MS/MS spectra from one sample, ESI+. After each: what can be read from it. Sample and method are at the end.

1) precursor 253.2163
253.2160 100 precursor
95.0860 88 C7H11+
81.0705 61 C6H9+
83.0861 60 C6H11+
109.1015 57 C8H13+
97.1016 56 C7H13+
85.0290 53 C4H5O2+
123.1171 32 C9H15+
113.0613 26
141.0911 25 C8H13O2+
111.1171 24 C8H15+
135.1167 23 C10H15+
121.1015 22 C9H13+
85.1018 21 C6H13+
Assignment: Composition C16H29O2+; not identified further. Likely class: Fatty Acyls. Eluted at 334 s.

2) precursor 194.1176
194.1174 100 precursor
135.0441 55 C8H7O2+ (C3H9N lost)
177.1662 9
113.9652 9
89.0602 7
121.1013 6 C9H13+ (C2H3NO2 lost)
97.1016 6 C7H13+ (C4H3NO2 lost)
81.0713 6
107.0860 6 C8H11+ (C3H5NO2 lost)
135.1170 5 C10H15+ (CHNO2 lost)
95.0860 5 C7H11+ (C4H5NO2 lost)
136.0493 5
83.0869 5
93.0713 5
Assignment: Composition C11H16NO2+; not identified further. Eluted at 319 s.
Ranked candidates for C11H16NO2 [M]+: 0.12 (4-carboxyphenyl)methyl-trimethylazanium, C[N+](C)(C)Cc1ccc(C(=O)O)cc1; 0.88 something else

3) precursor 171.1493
171.1490 100 precursor
89.0714 71 C3H9N2O+ (C6H10 lost)
130.0612 29
83.0860 15 C6H11+ (C3H8N2O lost)
149.9405 9
148.9795 6
97.1026 6
100.1136 5
90.9042 4
125.0973 2
107.0865 2
97.0659 2
128.1446 2
90.0753 2
Assignment: Ion C9H19N2O+, likely [M+H]+ of C9H18N2O; structure open. Eluted at 311 s.
Ranked candidates for C9H18N2O [M+H]+: 0.13 1-Cyclohexyl-3-ethylurea, CCNC(=O)NC1CCCCC1; 0.87 something else

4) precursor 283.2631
95.0860 100 C7H11+
83.0861 90 C6H11+
97.1016 89 C7H13+
81.0705 82 C6H9+
283.2627 80 precursor
135.1168 72 C10H15+
121.1013 68 C9H13+
109.1015 68 C8H13+
149.1324 60 C11H17+
247.2418 60 C18H31+ (2 H2O lost)
107.0859 50 C8H11+
85.1017 50 C6H13+
163.1480 40
93.0703 39 C7H9+
Assignment: Composition C18H35O2+; not identified further. Likely class: Fatty Acyls. Eluted at 338 s.

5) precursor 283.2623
97.1016 100 C7H13+
83.0861 92 C6H11+
95.0860 91 C7H11+
135.1169 84 C10H15+
81.0705 79 C6H9+
121.1028 71
247.2419 67 C18H31+ (2 H2O lost)
149.1325 66 C11H17+
109.1015 61 C8H13+
85.1018 61 C6H13+
107.0859 52 C8H11+
97.0652 46 C6H9O+
93.0704 44 C7H9+
163.1505 40
Assignment: Composition C18H35O2+; not identified further. Eluted at 325 s.

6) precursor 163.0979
163.0977 100 precursor
122.0715 91 C6H8N3+ (C2H3N lost)
113.9639 39
81.0453 36 C4H5N2+ (C4H6N2 lost)
123.0792 34 C6H9N3+•
136.0869 29 C7H10N3+ (HCN lost)
82.0531 23
105.0338 22
83.0609 21 C4H7N2+ (C4H4N2 lost)
131.9742 20
124.0874 20 C6H10N3+ (C2HN lost)
95.0609 19 C5H7N2+ (C3H4N2 lost)
97.0764 14 C5H9N2+ (C3H2N2 lost)
121.0762 14 C7H9N2+ (CH2N2 lost)
Assignment: Composition C8H11N4+; not identified further. Eluted at 343 s.

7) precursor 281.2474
95.0860 100 C7H11+
81.0704 93 C6H9+
83.0861 81 C6H11+
97.1016 78 C7H13+
109.1014 62 C8H13+
123.1169 35 C9H15+
121.1013 33 C9H13+
111.1171 32 C8H15+
245.2262 31 C18H29+ (2 H2O lost)
135.1168 30 C10H15+
107.0858 29 C8H11+
85.1017 27 C6H13+
93.0703 26 C7H9+
133.1012 24 C10H13+
Assignment: Composition C18H33O2+; not identified further. Likely class: Fatty Acyls. Eluted at 332 s.

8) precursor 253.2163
95.0860 100 C7H11+
81.0704 78 C6H9+
109.1015 66 C8H13+
83.0861 42 C6H11+
123.1169 37 C9H15+
97.1016 35 C7H13+
135.1169 29 C10H15+
217.1950 28 C16H25+ (2 H2O lost)
121.1014 24 C9H13+
235.2056 20 C16H27O+ (H2O lost)
111.1185 19
93.0713 18
137.1342 17
107.0871 16
Assignment: Composition C16H29O2+; not identified further. Likely class: Fatty Acyls. Eluted at 323 s.

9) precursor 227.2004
97.1017 100 C7H13+
83.0861 97 C6H11+
95.0861 96 C7H11+
109.1015 79 C8H13+
81.0705 76 C6H9+
191.1795 71 C14H23+ (2 H2O lost)
135.1169 59
111.1171 44 C8H15+
90.9772 44
93.0705 43 C7H9+
121.1014 42 C9H13+
209.1896 37
227.2040 36 precursor
107.0870 32
Assignment: Ion C14H27O2+, likely [M+H]+ of C14H26O2; structure open. Eluted at 331 s.
Ranked candidates: 0.22 delta-Tetradecalactone, CCCCCCCCCC1CCCC(=O)O1 as [M+H]+; 0.07 gamma-Tetradecalactone, CCCCCCCCCCC1CCC(=O)O1 as [M+H]+; 0.06 hydroxytetradecanoate, CCCCCCCCCCCC(O)CC(=O)O as [M+H-H2O]+; 0.65 something else

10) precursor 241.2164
241.2160 100 precursor
95.0859 52 C7H11+
109.1014 50 C8H13+
81.0705 29 C6H9+
123.1184 26
97.1017 23 C7H13+
83.0869 21
121.1015 19 C9H13+
135.1187 19
205.1951 19 C15H25+ (2 H2O lost)
107.0871 15
149.1344 14
200.2038 13
93.0712 10 C7H9+
Assignment: Composition C15H29O2+; not identified further. This ion alone may not settle the call. Eluted at 316 s.

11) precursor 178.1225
178.1225 100 precursor
119.0494 49 C8H7O+ (C3H9N lost)
91.0547 14 C7H7+ (C4H9NO lost)
120.0527 5
147.0459 5
88.0229 3
161.0616 3
95.0870 2
133.1028 2
121.0654 2
109.1025 1
155.9759 1
107.0867 1
81.0710 1
Assignment: Composition C11H16NO+; not identified further. Eluted at 317 s.

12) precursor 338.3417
338.3416 100 precursor
97.1017 70 C7H13+
83.0861 69 C6H11+
95.0860 55 C7H11+
81.0705 45 C6H9+
135.1170 44 C10H15+
321.3203 39
121.1014 38 C9H13+
303.3034 37
109.1015 36 C8H13+
111.1172 36 C8H15+
149.1325 31 C11H17+
114.0917 24 C6H12NO+
107.0860 21 C8H11+
Assignment: Composition C22H44NO+; not identified further. Likely class: Fatty Acyls. Eluted at 342 s.

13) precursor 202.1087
161.0821 100 C8H9N4+ (C2H3N lost)
202.1086 29 precursor
120.0558 17 C6H6N3+ (C4H6N2 lost)
179.0926 13
162.0875 10
134.0714 8 C7H8N3+ (C3H4N2 lost)
135.0665 8 C6H7N4+ (C4H5N lost)
163.0975 7 C8H11N4+ (C2HN lost)
136.0869 6 C7H10N3+ (C3H2N2 lost)
122.0717 6 C6H8N3+ (C4H4N2 lost)
93.0452 6 C5H5N2+
175.0979 6 C9H11N4+ (HCN lost)
121.0644 5
79.0296 5 C4H3N2+
Assignment: Composition C10H12N5+; not identified further. Eluted at 352 s.

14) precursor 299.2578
97.1016 100 C7H13+
83.0861 93 C6H11+
95.0860 86 C7H11+
81.0704 79 C6H9+
109.1014 66 C8H13+
299.2577 64 precursor
111.1171 49 C8H15+
123.1170 47 C9H15+
141.1273 37 C9H17O+
245.2261 34
99.0808 33 C6H11O+
263.2366 33
133.1012 33 C10H13+
121.1013 29 C9H13+
Assignment: Composition C18H35O3+; not identified further. Eluted at 330 s.

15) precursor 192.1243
192.1242 100 precursor
110.0716 72 C5H8N3+ (C4H6N2 lost)
151.0997 43
150.1044 29
149.0840 25
112.0873 25 C5H10N3+ (C4H4N2 lost)
109.0763 25 C6H9N2+ (C3H5N3 lost)
133.0777 24
175.0978 20 C9H11N4+ (NH3 lost)
111.0800 17
136.0868 16 C7H10N3+ (C2H4N2 lost)
134.0712 15 C7H8N3+ (C2H6N2 lost)
111.0932 15
124.0871 13 C6H10N3+ (C3H4N2 lost)
Assignment: Composition C9H14N5+; not identified further. Eluted at 350 s.

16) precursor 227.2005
95.0860 100 C7H11+
109.1015 95 C8H13+
90.9772 92
97.1026 81
191.1794 62 C14H23+ (2 H2O lost)
81.0705 59 C6H9+
83.0861 59 C6H11+
135.1170 58
121.1015 45 C9H13+
227.2038 36 precursor
93.0703 35 C7H9+
125.0963 34 C8H13O+
111.1171 33 C8H15+
107.0870 32
Assignment: Ion C14H27O2+, likely [M+H]+ of C14H26O2; structure open. Eluted at 315 s.

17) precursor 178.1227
178.1225 100 precursor
119.0493 48 C8H7O+ (C3H9N lost)
91.0547 15 C7H7+ (C4H9NO lost)
120.0539 6
147.0440 5
88.0220 4
95.0868 3 C7H11+ (C4H5NO lost)
121.0664 3
133.0654 2
119.0862 1
161.0608 1
105.0710 1
161.1335 1
121.1022 1
Assignment: Composition C11H16NO+; not identified further. Eluted at 305 s.

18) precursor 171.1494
171.1492 100 precursor
89.0715 79 C3H9N2O+ (C6H10 lost)
130.0612 28
83.0862 20 C6H11+ (C3H8N2O lost)
148.9768 11
149.9406 10
97.1025 6 C7H13+ (C2H6N2O lost)
100.1134 5 C6H14N+ (C3H5NO lost)
88.9538 5
125.0975 4 C8H13O+ (CH6N2 lost)
130.9678 2
150.0156 2
107.0864 2
131.9309 2
Assignment: Ion C9H19N2O+, likely [M+H]+ of C9H18N2O; structure open. Eluted at 305 s.
Ranked candidates for C9H18N2O [M+H]+: 0.13 1-Cyclohexyl-3-ethylurea, CCNC(=O)NC1CCCCC1; 0.87 something else

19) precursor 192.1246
192.1242 100 precursor
110.0716 69 C5H8N3+ (C4H6N2 lost)
151.0976 51 C7H11N4+ (C2H3N lost)
109.0763 28 C6H9N2+ (C3H5N3 lost)
149.0819 28 C7H9N4+ (C2H5N lost)
150.1044 28
112.0873 23 C5H10N3+ (C4H4N2 lost)
133.0759 22 C8H9N2+ (CH5N3 lost)
136.0868 22 C7H10N3+ (C2H4N2 lost)
175.0977 19 C9H11N4+ (NH3 lost)
111.0919 17 C6H11N2+ (C3H3N3 lost)
134.0714 17 C7H8N3+ (C2H6N2 lost)
111.0800 16
124.0870 13 C6H10N3+ (C3H4N2 lost)
Assignment: Composition C9H14N5+; not identified further. Eluted at 344 s.

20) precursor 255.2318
83.0861 100 C6H11+
95.0860 97 C7H11+
97.1016 90 C7H13+
81.0704 89 C6H9+
219.2105 84 C16H27+ (2 H2O lost)
135.1168 82 C10H15+
173.1324 73
149.1324 72
121.1028 65
109.1015 63 C8H13+
237.2212 49 C16H29O+ (H2O lost)
107.0858 48 C8H11+
93.0704 44 C7H9+
163.1480 42
Assignment: Composition C16H31O2+; not identified further. Likely class: Fatty Acyls. Eluted at 329 s.

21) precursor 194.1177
194.1175 100 precursor
135.0441 54 C8H7O2+ (C3H9N lost)
136.0474 5
89.0602 5
107.0495 4 C7H7O+ (C4H9NO lost)
113.9638 4
167.0721 2
95.0505 2
133.0875 2
131.9759 2
121.1029 2
81.0712 1
149.0613 1
Assignment: Composition C11H16NO2+; not identified further. Eluted at 301 s.

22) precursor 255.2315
83.0861 100 C6H11+
95.0859 89 C7H11+
81.0704 86 C6H9+
97.1016 81 C7H13+
109.1014 72 C8H13+
121.1028 67
219.2107 65 C16H27+ (2 H2O lost)
149.1324 64
135.1168 60 C10H15+
107.0859 43 C8H11+
123.1171 42 C9H15+
163.1480 41
85.1026 41
93.0703 38 C7H9+
Assignment: Composition C16H31O2+; not identified further. Likely class: Fatty Acyls. Eluted at 309 s.

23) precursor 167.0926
125.0823 100 C5H9N4+ (C2H2O lost)
167.0924 16 precursor
124.0871 14 C6H10N3+ (HNCO lost)
109.0763 9 C6H9N2+ (CH2N2O lost)
150.1024 9
111.0919 6 C6H11N2+ (CN2O lost)
126.0856 5
122.0714 5 C6H8N3+ (CH3NO lost)
150.0659 4 C7H8N3O+ (NH3 lost)
126.1025 4
110.0718 4
83.0609 4
126.0661 3
85.0765 3
Assignment: Composition C7H11N4O+; not identified further. Likely class: Organonitrogen compounds. Eluted at 350 s.

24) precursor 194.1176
194.1175 100 precursor
135.0441 59 C8H7O2+ (C3H9N lost)
89.0602 6
136.0492 5
113.9654 4
107.0506 4
131.9758 2
95.0505 2
167.0723 1
95.0868 1
81.0713 1
133.0871 1
Assignment: Composition C11H16NO2+; not identified further. Eluted at 307 s.

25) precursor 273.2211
273.2209 100 precursor
203.1429 14 C14H19O+ (C5H10 lost)
204.1463 2
217.1583 2
177.1634 2
95.0860 2 C7H11+
109.1015 2 C8H13+
133.0649 1 C9H9O+
163.1115 1 C11H15O+
119.0856 1 C9H11+
105.0703 1 C8H9+
147.1169 1 C11H15+
255.2106 1 C19H27+ (H2O lost)
107.0860 1 C8H11+
Assignment: Ion C19H29O+, likely [M+H]+ of C19H28O; structure open. Eluted at 341 s.

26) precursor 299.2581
97.1016 100 C7H13+
83.0861 95 C6H11+
95.0860 79 C7H11+
81.0705 71 C6H9+
245.2263 63 C18H29+ (3 H2O lost)
109.1015 58 C8H13+
263.2368 53 C18H31O+ (2 H2O lost)
111.1171 49 C8H15+
133.1012 37 C10H13+
123.1170 33 C9H15+
147.1168 29 C11H15+
161.1323 29 C12H17+
121.1014 26 C9H13+
119.0858 25 C9H11+
Assignment: Composition C18H35O3+; not identified further. Eluted at 336 s.

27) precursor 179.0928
137.0821 100 C6H9N4+ (C2H2O lost)
95.0608 23 C5H7N2+ (C3H4N2O lost)
179.0927 20 precursor
110.0716 17 C5H8N3+ (C3H3NO lost)
136.0869 15 C7H10N3+ (HNCO lost)
138.1024 12
139.0977 10
112.0872 9 C5H10N3+ (C3HNO lost)
97.0765 8 C5H9N2+ (C3H2N2O lost)
116.9721 8
111.9686 8
138.0863 7
96.0560 7 C4H6N3+ (C4H5NO lost)
155.9746 7
Assignment: Composition C8H11N4O+; not identified further. Eluted at 348 s.

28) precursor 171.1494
171.1490 100 precursor
89.0714 76 C3H9N2O+ (C6H10 lost)
130.0612 23
83.0860 17 C6H11+ (C3H8N2O lost)
148.9769 17
149.9402 9
88.9538 8
130.9678 7
97.1024 7 C7H13+ (C2H6N2O lost)
150.0159 7
100.1129 4 C6H14N+ (C3H5NO lost)
122.0199 3
90.0752 3
125.9622 2
Assignment: Ion C9H19N2O+, likely [M+H]+ of C9H18N2O; structure open. Eluted at 299 s.
Ranked candidates for C9H18N2O [M+H]+: 0.13 1-Cyclohexyl-3-ethylurea, CCNC(=O)NC1CCCCC1; 0.87 something else

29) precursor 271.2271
95.0860 100 C7H11+
81.0705 77 C6H9+
217.1949 69 C16H25+ (3 H2O lost)
109.1015 67 C8H13+
235.2054 51
97.1016 49 C7H13+
255.1744 45
83.0861 37 C6H11+
123.1171 34 C9H15+
255.2321 30
133.1030 29
135.1172 24 C10H15+
121.1014 23 C9H13+
147.1168 22 C11H15+
Assignment: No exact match. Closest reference: 8-hydroxy-8-(3-octyloxiran-2-yl)octanoic acid, CCCCCCCCC1OC1C(O)CCCCCCC(=O)O ([M+H]+ 315.2530), shifted by -44.0262 (-C2H4O). (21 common, 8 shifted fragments) Likely C16H30O3, observed as [M+H]+. The scaffold is a hypothesis. Eluted at 324 s.

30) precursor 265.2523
265.2521 100 precursor
95.0860 57 C7H11+
97.1016 47 C7H13+
81.0705 44 C6H9+
83.0861 41 C6H11+
109.1015 39 C8H13+
247.2418 35 C18H31+ (H2O lost)
98.9846 32
121.1013 31 C9H13+
85.0290 29
135.1169 28 C10H15+
111.1171 22 C8H15+
149.1325 18 C11H17+
123.1168 17 C9H15+
Assignment: Composition C18H33O+; not identified further. Eluted at 338 s.

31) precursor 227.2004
97.1017 100 C7H13+
83.0861 99 C6H11+
90.9781 73
111.1171 68 C8H15+
109.1015 53 C8H13+
95.0860 48 C7H11+
191.1794 44 C14H23+ (2 H2O lost)
81.0705 42 C6H9+
209.1902 40 C14H25O+ (H2O lost)
227.2037 35 precursor
135.1169 31
125.0979 30
121.1014 30 C9H13+
152.0067 30
Assignment: Ion C14H27O2+, likely [M+H]+ of C14H26O2; structure open. Eluted at 325 s.
Ranked candidates: 0.22 delta-Tetradecalactone, CCCCCCCCCC1CCCC(=O)O1 as [M+H]+; 0.07 gamma-Tetradecalactone, CCCCCCCCCCC1CCC(=O)O1 as [M+H]+; 0.06 hydroxytetradecanoate, CCCCCCCCCCCC(O)CC(=O)O as [M+H-H2O]+; 0.65 something else

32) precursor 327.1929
327.1927 100 precursor
98.9855 13
95.0169 10
81.0709 9 C6H9+
97.1021 9 C7H13+
95.0865 6 C7H11+
89.0608 5
109.1022 5 C8H13+
121.1019 4 C9H13+
137.0603 3 C8H9O2+
133.1019 3 C10H13+
133.0877 3
197.0429 3
163.1130 3 C11H15O+
Assignment: Composition C19H28NaO3+; not identified further. This ion alone may not settle the call. Eluted at 305 s.

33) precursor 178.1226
178.1225 100 precursor
119.0493 49 C8H7O+ (C3H9N lost)
91.0557 16
147.0440 6
161.0619 4
120.0526 4
88.0230 4
95.0867 3 C7H11+ (C4H5NO lost)
121.0661 2 C8H9O+ (C3H7N lost)
81.0713 2
109.1024 2 C8H13+ (C3H3NO lost)
92.0585 1
Assignment: Composition C11H16NO+; not identified further. Eluted at 311 s.

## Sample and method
Source given for the study: environmental samples
Instrument: Q-Exactive
Preparation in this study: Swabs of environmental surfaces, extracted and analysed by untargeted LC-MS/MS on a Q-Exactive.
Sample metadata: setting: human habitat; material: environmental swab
Data set: MS Human Habitat Group 2
MassIVE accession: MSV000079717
